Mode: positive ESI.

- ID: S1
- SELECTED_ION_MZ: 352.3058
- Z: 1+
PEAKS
Ion at 89.0598, int. 100
Ion at 133.0860, int. 38
Ion at 335.2792, int. 32 C18H39O5+ loss of NH3
Ion at 85.1014, int. 29 C6H13+
Ion at 195.1225, int. 28 C8H19O5+
Ion at 71.0858, int. 23 C5H11+
Ion at 57.0704, int. 21 C4H9+
Ion at 311.1884, int. 9
Ion at 107.0704, int. 7 C4H11O3+
Ion at 329.1992, int. 7
Ion at 177.1121, int. 6
Ion at 83.0859, int. 6 C6H11+
//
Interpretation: Likely formula C18H38O5 ([M+NH4]+, ion C18H42NO5+). Class: Organooxygen compounds. (p = 0.96). It comes off at 377 s.
Possible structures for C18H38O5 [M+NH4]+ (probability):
- 2-[2-[2-(2-decoxyethoxy)ethoxy]ethoxy]ethanol, CCCCCCCCCCOCCOCCOCCOCCO, p=37%
- 2-[2-[2-[2-(8-methylnonoxy)ethoxy]ethoxy]ethoxy]ethanol, CC(C)CCCCCCCOCCOCCOCCOCCO, p=5%
- none of these, p=58%

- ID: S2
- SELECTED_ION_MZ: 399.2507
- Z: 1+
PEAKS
Ion at 199.0733, int. 100 C6H16O5P+
Ion at 57.0704, int. 57 C4H9+
Ion at 399.2490, int. 56 precursor
Ion at 101.0961, int. 38 C6H13O+
Ion at 331.2220, int. 31
Ion at 299.1619, int. 31 C12H28O6P+
Ion at 55.0549, int. 27 C4H7+
Ion at 83.0858, int. 20 C6H11+
Ion at 98.9842, int. 10 H4O4P+
Ion at 129.0546, int. 10 C6H9O3+
Ion at 111.0439, int. 9 C6H7O2+
Ion at 101.0597, int. 8 C5H9O2+
Ion at 71.0859, int. 8 C5H11+
Ion at 143.0110, int. 7 C2H8O5P+
Ion at 237.8799, int. 5
Ion at 64.9775, int. 5
Ion at 67.0545, int. 5 C5H7+
//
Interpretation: The ion is C18H40O7P+. Class: Organic phosphoric acids and derivatives. (p = 1.00). It comes off at 397 s.

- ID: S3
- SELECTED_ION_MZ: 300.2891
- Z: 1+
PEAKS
Ion at 118.1228, int. 100 C6H16NO+
Ion at 83.0857, int. 22 C6H11+
Ion at 300.2895, int. 20 precursor
Ion at 100.1122, int. 15 C6H14N+
Ion at 55.0548, int. 10
Ion at 57.0705, int. 5 C4H9+
Ion at 95.0857, int. 3 C7H11+
//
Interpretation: Level 3: related to the [M+H]+ ion of Lauric isopropanolamide, CCCCCCCCCCCC(=O)NCC(C)O, with +C3H6 (+42.0470 Da). That gives C18H37NO2 ([M+H]+). Likely change: C3H6 more (longer chain). The formula is firmer than the structure. It comes off at 401 s.

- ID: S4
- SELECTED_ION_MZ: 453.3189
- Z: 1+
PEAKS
Ion at 453.3190, int. 100 precursor
Ion at 115.0367, int. 36 C3H8NaO3+
Ion at 361.2717, int. 2 C21H38NaO3+ loss of C3H8O3
Ion at 90.9766, int. 2
Ion at 95.0856, int. 1
Ion at 122.0269, int. 1
//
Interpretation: Likely formula C24H46O6 ([M+Na]+, ion C24H46NaO6+). (p = 0.95). It comes off at 392 s.

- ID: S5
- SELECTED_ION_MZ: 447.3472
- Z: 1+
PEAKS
Ion at 149.0966, int. 100 C10H13O+
Ion at 151.0756, int. 79 C9H11O2+
Ion at 191.1069, int. 56 C12H15O2+
Ion at 177.0910, int. 27 C11H13O2+
Ion at 90.9767, int. 12
Ion at 205.1226, int. 11 C13H17O2+
Ion at 81.0702, int. 10 C6H9+
Ion at 109.1011, int. 8 C8H13+
Ion at 95.0857, int. 8 C7H11+
Ion at 369.6840, int. 8
Ion at 167.0706, int. 7 C9H11O3+
Ion at 71.0495, int. 7 C4H7O+
Ion at 60.9862, int. 6
Ion at 51.9151, int. 6
Ion at 75.9504, int. 6
Ion at 57.0611, int. 6
//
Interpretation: The ion is C28H47O4+. (p = 0.92). It comes off at 404 s.

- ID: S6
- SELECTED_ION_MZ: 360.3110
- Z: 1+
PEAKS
Ion at 282.2788, int. 100 C18H36NO+ loss of C2H6O3
Ion at 342.3008, int. 92 C20H40NO3+ loss of H2O
Ion at 60.0449, int. 91 C2H6NO+
Ion at 264.2683, int. 76 C18H34N+ loss of C2H8O4
Ion at 265.2507, int. 24
Ion at 102.0551, int. 23 C4H8NO2+
Ion at 324.2892, int. 22 C20H38NO2+ loss of 2 H2O
Ion at 300.2886, int. 15 C18H38NO2+ loss of C2H4O2
Ion at 86.0602, int. 15 C4H8NO+
Ion at 95.0856, int. 11 C7H11+
Ion at 252.2690, int. 11 C17H34N+
Ion at 81.0700, int. 11 C6H9+
Ion at 343.3043, int. 11
Ion at 306.2779, int. 10 C20H36NO+ loss of 3 H2O
Ion at 67.0545, int. 9 C5H7+
Ion at 93.0697, int. 8 C7H9+
Ion at 121.1012, int. 8 C9H13+
Ion at 283.2824, int. 8
Ion at 79.0543, int. 4 C6H7+
Ion at 57.0704, int. 4 C4H9+
Ion at 109.1013, int. 4 C8H13+
Ion at 184.8886, int. 4
//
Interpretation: Lipid Cer 20:0;O3 (C20H41NO4, [M+H]+), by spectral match. Class: ceramide. It comes off at 382 s.

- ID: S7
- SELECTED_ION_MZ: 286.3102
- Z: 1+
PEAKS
Ion at 286.3099, int. 100 precursor
Ion at 268.2997, int. 33 C18H38N+ loss of H2O
Ion at 104.1070, int. 20 C5H14NO+
Ion at 118.1226, int. 6 C6H16NO+
Ion at 184.7895, int. 4
Ion at 57.0704, int. 4 C4H9+
Ion at 187.1548, int. 4
Ion at 124.8824, int. 3
Ion at 62.0606, int. 3 C2H8NO+
//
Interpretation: Likely formula C18H39NO ([M+H]+, ion C18H40NO+). (p = 0.72). It comes off at 382 s.

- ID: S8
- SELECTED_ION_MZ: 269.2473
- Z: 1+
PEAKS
Ion at 97.1013, int. 100 C7H13+
Ion at 57.0704, int. 97 C4H9+
Ion at 83.0856, int. 96 C6H11+
Ion at 69.0702, int. 88 C5H9+
Ion at 81.0701, int. 81 C6H9+
Ion at 95.0857, int. 79 C7H11+
Ion at 71.0860, int. 77 C5H11+
Ion at 121.1011, int. 74 C9H13+
Ion at 135.1167, int. 72 C10H15+
Ion at 233.2267, int. 68 C17H29+ loss of 2 H2O
Ion at 107.0858, int. 57 C8H11+
Ion at 85.1014, int. 52 C6H13+
Ion at 109.1012, int. 50 C8H13+
Ion at 149.1328, int. 47
Ion at 163.1482, int. 41
Ion at 93.0700, int. 41 C7H9+
Ion at 251.2370, int. 39 C17H31O+ loss of H2O
Ion at 97.0649, int. 37 C6H9O+
Ion at 153.1276, int. 34 C10H17O+
Ion at 67.0546, int. 33 C5H7+
Ion at 55.0548, int. 30 C4H7+
Ion at 125.0964, int. 28 C8H13O+
//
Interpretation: The ion is C17H33O2+. Class: Fatty Acyls. (p = 1.00). It comes off at 394 s.
Possible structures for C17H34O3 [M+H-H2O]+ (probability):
- methyl 7-hydroxyhexadecanoate, CCCCCCCCCC(O)CCCCCC(=O)OC, p=7%
- methyl 10-hydroxyhexadecanoate, CCCCCCC(O)CCCCCCCCC(=O)OC, p=7%
- methyl 8-hydroxyhexadecanoate, CCCCCCCCC(O)CCCCCCC(=O)OC, p=6%
- methyl 6-hydroxyhexadecanoate, CCCCCCCCCCC(O)CCCCC(=O)OC, p=5%
- methyl 9-hydroxyhexadecanoate, CCCCCCCC(O)CCCCCCCC(=O)OC, p=3%
- none of these, p=72%

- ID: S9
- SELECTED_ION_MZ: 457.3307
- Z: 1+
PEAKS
Ion at 149.0963, int. 100 C10H13O+
Ion at 411.3252, int. 29 C28H43O2+ loss of CH2O2
Ion at 109.1011, int. 28 C8H13+
Ion at 187.1478, int. 23 C14H19+
Ion at 393.3145, int. 21 C28H41O+ loss of CH2O2 + H2O
Ion at 121.1012, int. 20 C9H13+
Ion at 175.1486, int. 19 C13H19+
Ion at 189.1637, int. 19 C14H21+
Ion at 439.3212, int. 19 C29H43O3+ loss of H2O
Ion at 95.0855, int. 18 C7H11+
Ion at 161.1328, int. 17 C12H17+
Ion at 185.1327, int. 17 C14H17+
Ion at 217.1597, int. 11 C15H21O+
Ion at 81.0701, int. 11 C6H9+
Ion at 177.1639, int. 11 C13H21+
Ion at 147.1172, int. 11 C11H15+
Ion at 135.1170, int. 10 C10H15+
Ion at 119.0856, int. 10 C9H11+
Ion at 193.1582, int. 10 C13H21O+
Ion at 233.1543, int. 9 C15H21O2+
Ion at 421.3104, int. 9
Ion at 231.1380, int. 9
//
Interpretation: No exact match. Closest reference: Betulonic acid, C=C(C)C1CCC2(C(=O)O)CCC3(C)C(CCC4C5(C)CCC(=O)C(C)(C)C5CCC43C)C12 ([M+H]+ 455.3520), shifted by +1.9793 (+O -CH2). That gives C29H44O4 ([M+H]+). Treat the relationship as a lead only. It comes off at 365 s.

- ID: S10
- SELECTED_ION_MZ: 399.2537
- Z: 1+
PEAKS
Ion at 151.0756, int. 100 C9H11O2+
Ion at 81.0700, int. 36 C6H9+
Ion at 191.1068, int. 30 C12H15O2+
Ion at 100.0758, int. 26
Ion at 105.0699, int. 21 C8H9+
Ion at 107.0856, int. 20 C8H11+
Ion at 135.1168, int. 20 C10H15+
Ion at 109.1014, int. 17 C8H13+
Ion at 399.2530, int. 16 precursor
Ion at 381.3497, int. 15
Ion at 133.1016, int. 9 C10H13+
Ion at 101.0597, int. 9 C5H9O2+
Ion at 95.0858, int. 9 C7H11+
Ion at 119.0856, int. 8 C9H11+
Ion at 93.0698, int. 8 C7H9+
Ion at 111.0437, int. 8 C6H7O2+
Ion at 117.1026, int. 7
Ion at 129.0544, int. 7 C6H9O3+
Ion at 177.0909, int. 7 C11H13O2+
Ion at 147.1169, int. 7 C11H15+
Ion at 161.1333, int. 7 C12H17+
Ion at 189.0907, int. 6 C12H13O2+
//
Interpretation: The ion is C25H35O4+. (p = 0.92). It comes off at 366 s.

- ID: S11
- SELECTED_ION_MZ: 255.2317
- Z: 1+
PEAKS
Ion at 57.0704, int. 100 C4H9+
Ion at 69.0703, int. 92 C5H9+
Ion at 83.0857, int. 87 C6H11+
Ion at 135.1167, int. 77 C10H15+
Ion at 71.0859, int. 69 C5H11+
Ion at 97.1012, int. 66 C7H13+
Ion at 81.0701, int. 65 C6H9+
Ion at 219.2110, int. 64 C16H27+ loss of 2 H2O
Ion at 121.1014, int. 60 C9H13+
Ion at 149.1328, int. 59
Ion at 95.0856, int. 57 C7H11+
Ion at 93.0700, int. 45 C7H9+
Ion at 55.0547, int. 40 C4H7+
Ion at 107.0856, int. 39 C8H11+
Ion at 232.9283, int. 38
Ion at 163.1488, int. 35
Ion at 109.1013, int. 33 C8H13+
Ion at 67.0545, int. 32 C5H7+
Ion at 237.2204, int. 30 C16H29O+ loss of H2O
Ion at 85.1013, int. 30 C6H13+
Ion at 97.0649, int. 30 C6H9O+
Ion at 250.9387, int. 28
//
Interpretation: The ion is C16H31O2+. Class: Fatty Acyls. (p = 1.00). It comes off at 369 s.

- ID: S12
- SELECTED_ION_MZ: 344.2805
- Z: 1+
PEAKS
Ion at 76.0396, int. 100 C2H6NO2+
Ion at 326.2682, int. 21 C19H36NO3+ loss of H2O
Ion at 121.1017, int. 20 C9H13+
Ion at 97.1014, int. 11 C7H13+
Ion at 81.0702, int. 9 C6H9+
Ion at 95.0859, int. 8 C7H11+
Ion at 93.0704, int. 7 C7H9+
Ion at 135.1170, int. 6 C10H15+
Ion at 55.0548, int. 6 C4H7+
Ion at 107.0856, int. 6 C8H11+
Ion at 109.1015, int. 6 C8H13+
Ion at 83.0857, int. 6 C6H11+
Ion at 79.0549, int. 6 C6H7+
Ion at 302.8052, int. 5
Ion at 69.0705, int. 5 C5H9+
Ion at 57.0704, int. 5 C4H9+
Ion at 59.9472, int. 4
Ion at 50.9942, int. 4
//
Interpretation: The ion is C19H38NO4+. Class: Carboxylic acids and derivatives. (p = 1.00). It comes off at 405 s.

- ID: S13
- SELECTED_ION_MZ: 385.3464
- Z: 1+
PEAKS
Ion at 105.0698, int. 100 C8H9+
Ion at 385.3439, int. 15 precursor
Ion at 84.0810, int. 13
Ion at 95.0855, int. 12 C7H11+
Ion at 159.1168, int. 12 C12H15+
Ion at 121.0647, int. 10 C8H9O+
Ion at 300.7234, int. 9
Ion at 109.1009, int. 8 C8H13+
Ion at 67.0546, int. 8 C5H7+
Ion at 85.0645, int. 8 C5H9O+
Ion at 81.0699, int. 7 C6H9+
Ion at 232.9283, int. 7
Ion at 149.1324, int. 7 C11H17+
Ion at 250.9398, int. 7
Ion at 213.1645, int. 6 C16H21+
Ion at 133.1008, int. 6 C10H13+
Ion at 69.0706, int. 6 C5H9+
Ion at 65.0399, int. 5
Ion at 59.0722, int. 5
//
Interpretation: Level 4: C27H45O+. It comes off at 368 s.

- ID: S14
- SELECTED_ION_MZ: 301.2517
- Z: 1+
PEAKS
Ion at 283.2418, int. 100 C21H31+ loss of H2O
Ion at 95.0857, int. 37 C7H11+
Ion at 301.2524, int. 32 precursor
Ion at 109.1012, int. 15 C8H13+
Ion at 83.0856, int. 14 C6H11+
Ion at 81.0702, int. 12 C6H9+
Ion at 161.1320, int. 12 C12H17+
Ion at 147.1171, int. 11 C11H15+
Ion at 107.0852, int. 10 C8H11+
Ion at 121.1011, int. 9 C9H13+
Ion at 135.1162, int. 9 C10H15+
Ion at 93.0698, int. 8 C7H9+
Ion at 201.1640, int. 8 C15H21+
Ion at 119.0854, int. 8 C9H11+
Ion at 149.1333, int. 8 C11H17+
Ion at 203.1788, int. 8 C15H23+ loss of C6H10O
Ion at 197.1129, int. 7
Ion at 67.0545, int. 7 C5H7+
Ion at 173.1321, int. 7 C13H17+
Ion at 166.0528, int. 7
Ion at 89.0602, int. 6
Ion at 86.0602, int. 6
//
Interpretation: The ion is C21H33O+. Class: Steroids and steroid derivatives. (p = 0.98). It comes off at 388 s.

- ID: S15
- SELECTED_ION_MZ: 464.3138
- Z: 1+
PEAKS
Ion at 292.2997, int. 100 C20H38N+
Ion at 310.3102, int. 57 C20H40NO+
Ion at 464.3163, int. 36 precursor
Ion at 446.3049, int. 30
Ion at 75.0267, int. 29
Ion at 95.0856, int. 14 C7H11+
Ion at 67.0546, int. 11
Ion at 84.0809, int. 10 C5H10N+
Ion at 109.1012, int. 10 C8H13+
Ion at 81.0701, int. 10 C6H9+
Ion at 155.0106, int. 9 C3H8O5P+
Ion at 98.9842, int. 9 H4O4P+
Ion at 130.0501, int. 8
Ion at 293.3022, int. 5
Ion at 311.3127, int. 5
Ion at 292.3307, int. 4
Ion at 93.0699, int. 4 C7H9+
Ion at 390.2747, int. 4
Ion at 56.0501, int. 3
Ion at 198.0535, int. 3
Ion at 70.0656, int. 3 C4H8N+
Ion at 121.1009, int. 3 C9H13+
//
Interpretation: C23H46NO6P, [M+H]+: LPE O-18:2 or an isomer (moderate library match). The chain is known only by its carbons and double bonds. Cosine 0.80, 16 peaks. It comes off at 391 s.

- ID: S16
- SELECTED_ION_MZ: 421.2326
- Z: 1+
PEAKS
Ion at 421.2329, int. 100 precursor
Ion at 146.9819, int. 34 C2H5NaO4P+
Ion at 321.1439, int. 32 C12H27NaO6P+
Ion at 221.0554, int. 10 C6H15NaO5P+
Ion at 203.0449, int. 6 C6H13NaO4P+
Ion at 322.1473, int. 1
//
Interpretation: Likely formula C18H39O7P ([M+Na]+, ion C18H39NaO7P+). (p = 1.00). It comes off at 392 s.
Possible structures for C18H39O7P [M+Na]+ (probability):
- Tri(butoxyethyl)phosphate, CCCCOCCOP(=O)(OCCOCCCC)OCCOCCCC, p=17%
- none of these, p=83%

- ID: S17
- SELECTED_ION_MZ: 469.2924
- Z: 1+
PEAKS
Ion at 155.0107, int. 100 C3H8O5P+
Ion at 98.9842, int. 41 H4O4P+
Ion at 229.0468, int. 16 C6H14O7P+
Ion at 173.0215, int. 15 C3H10O6P+
Ion at 97.1013, int. 6 C7H13+
Ion at 57.0339, int. 5 C3H5O+
Ion at 95.0860, int. 5 C7H11+
Ion at 83.0857, int. 4
Ion at 71.0857, int. 4
Ion at 129.9880, int. 4
Ion at 156.1924, int. 3
Ion at 252.7480, int. 3
//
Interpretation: Lipid LPG O-16:1 (C22H45O8P, [M+H]+); chains and positions are not fixed. (p = 0.91). It comes off at 398 s.

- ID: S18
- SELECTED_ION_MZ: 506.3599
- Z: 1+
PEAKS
Ion at 104.1071, int. 100 C5H14NO+
Ion at 506.3606, int. 46 precursor
Ion at 86.0966, int. 41 C5H12N+
Ion at 184.0734, int. 31 C5H15NO4P+
Ion at 125.0000, int. 22 C2H6O4P+
Ion at 181.0262, int. 15 C5H10O5P+
Ion at 240.0997, int. 14 C8H19NO5P+
Ion at 60.0813, int. 4 C3H10N+
Ion at 90.9768, int. 3
Ion at 109.1011, int. 3
//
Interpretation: Likely formula C26H52NO6P ([M+H]+, ion C26H53NO6P+). Class: Glycerophospholipids. (p = 0.93). It comes off at 395 s.

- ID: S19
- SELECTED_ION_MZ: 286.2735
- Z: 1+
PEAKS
Ion at 104.1070, int. 100 C5H14NO+
Ion at 268.2989, int. 34
Ion at 86.0966, int. 14 C5H12N+
Ion at 286.2746, int. 13 precursor
Ion at 69.0703, int. 7 C5H9+
Ion at 57.0704, int. 5 C4H9+
Ion at 71.0857, int. 4
Ion at 118.1231, int. 4
Ion at 263.8892, int. 3
Ion at 64.9268, int. 3
//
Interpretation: Likely formula C17H35NO2 ([M+H]+, ion C17H36NO2+). (p = 0.94). It comes off at 383 s.
Possible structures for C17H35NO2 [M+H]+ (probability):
- N-[(2S)-1-hydroxy-3-methylbutan-2-yl]dodecanamide, CCCCCCCCCCCC(=O)NC(CO)C(C)C, p=45%
- N-(5-hydroxypentyl)dodecanamide, CCCCCCCCCCCC(=O)NCCCCCO, p=9%
- none of these, p=46%

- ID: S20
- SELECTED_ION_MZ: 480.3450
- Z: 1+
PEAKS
Ion at 104.1071, int. 100 C5H14NO+
Ion at 480.3450, int. 64 precursor
Ion at 86.0966, int. 44 C5H12N+
Ion at 184.0737, int. 31 C5H15NO4P+
Ion at 125.0001, int. 27 C2H6O4P+
Ion at 181.0261, int. 16 C5H10O5P+
Ion at 240.0995, int. 14 C8H19NO5P+
Ion at 165.0908, int. 12 C10H13O2+
Ion at 60.0813, int. 6 C3H10N+
Ion at 126.0220, int. 6
//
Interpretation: The ion is C24H51NO6P+. Class: Glycerophospholipids. (p = 1.00). It comes off at 386 s.
